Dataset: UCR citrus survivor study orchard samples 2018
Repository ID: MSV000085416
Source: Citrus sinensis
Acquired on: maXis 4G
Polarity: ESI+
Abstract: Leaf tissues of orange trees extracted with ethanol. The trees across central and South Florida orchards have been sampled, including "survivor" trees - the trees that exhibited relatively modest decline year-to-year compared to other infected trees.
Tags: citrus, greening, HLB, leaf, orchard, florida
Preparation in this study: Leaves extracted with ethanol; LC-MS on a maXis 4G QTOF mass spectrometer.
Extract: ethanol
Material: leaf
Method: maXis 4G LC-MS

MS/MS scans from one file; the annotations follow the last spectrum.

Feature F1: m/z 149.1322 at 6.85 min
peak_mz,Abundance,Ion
149.1328,100,C11H17+ (precursor)
107.0850,19,C8H11+
93.0695,16,C7H9+
121.1009,14,C9H13+
81.0699,5,C6H9+
108.0914,3,
79.0535,2,C6H7+
91.0540,2,C7H7+
95.0850,1,C7H11+
119.0885,1,
Feature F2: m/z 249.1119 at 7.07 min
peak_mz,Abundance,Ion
249.1118,100,C14H17O4+ (precursor)
231.1015,18,C14H15O3+
201.0547,10,C12H9O3+
219.0641,10,C12H11O4+
195.0640,6,C10H11O4+
161.0602,6,
179.0690,5,C10H11O3+
207.1024,5,
177.0535,4,C10H9O3+
189.0539,4,C11H9O3+
Feature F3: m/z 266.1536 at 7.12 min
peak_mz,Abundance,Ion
266.1536,100,C18H20NO+ (precursor)
192.0801,36,C14H10N+
208.1110,30,C15H14N+
193.0881,26,C14H11N+•
181.0889,22,C13H11N+•
194.0923,16,
180.0797,15,C13H10N+
165.0682,14,
196.1082,14,
222.1277,13,C16H16N+
Feature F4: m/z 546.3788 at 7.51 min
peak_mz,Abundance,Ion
397.2727,100,C26H37O3+
317.2080,29,
491.3104,29,
398.2779,23,
268.1710,21,
266.1538,20,C18H20NO+
469.3329,15,
379.2632,12,
109.0639,12,C7H9O+
470.3327,8,
Feature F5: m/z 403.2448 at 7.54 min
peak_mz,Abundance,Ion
403.2451,100,C22H36NaO5+ (precursor)
343.2243,14,
161.1322,5,C12H17+
344.2275,3,
145.1003,2,C11H13+
125.0569,2,C5H10NaO2+
201.1607,2,
159.1166,2,C12H15+
105.0688,1,C8H9+
301.1773,1,
Feature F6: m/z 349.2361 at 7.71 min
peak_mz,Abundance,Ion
99.0794,100,C6H11O+
349.2350,57,C21H33O4+ (precursor)
251.1649,55,
331.2243,31,C21H31O3+
321.2430,23,
127.0387,17,C6H7O3+
135.1140,16,
95.0848,16,C7H11+
93.0695,13,C7H9+
233.1531,11,C15H21O2+
Feature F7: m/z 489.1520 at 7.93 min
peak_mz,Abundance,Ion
203.0690,100,C12H11O3+
245.0799,75,C14H13O4+
175.0380,16,C10H7O3+
204.0712,13,
246.0832,9,
187.0385,6,C11H7O3+
227.0685,5,C14H11O3+
361.2701,4,
486.2661,4,
230.0537,3,
Feature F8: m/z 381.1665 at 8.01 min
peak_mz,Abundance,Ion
335.1242,100,C19H20NaO4+
336.1284,18,
381.1668,12,C21H26NaO5+ (precursor)
313.1421,5,C19H21O4+

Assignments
F1 (149.1322): Ion formula C11H17+; adduct and structure open.
F2 (249.1119): C14H17O4+; most likely C14H16O4 as [M+H]+. No structure assigned.
F3 (266.1536): C18H20NO+; most likely C18H19NO as [M+H]+. No structure assigned.
F4 (546.3788): C32H52NO6+; most likely C32H48O6 as [M+NH4]+. No structure assigned.
F5 (403.2448): C22H36NaO5+; most likely C22H36O5 as [M+Na]+. No structure assigned. Likely class: Prenol lipids.
F6 (349.2361): Ion formula C21H33O4+; adduct and structure open.
F7 (489.1520): Ion formula C28H25O8+; adduct and structure open. Likely class: Coumarins and derivatives.
F8 (381.1665): C21H26NaO5+; most likely C21H26O5 as [M+Na]+. No structure assigned.
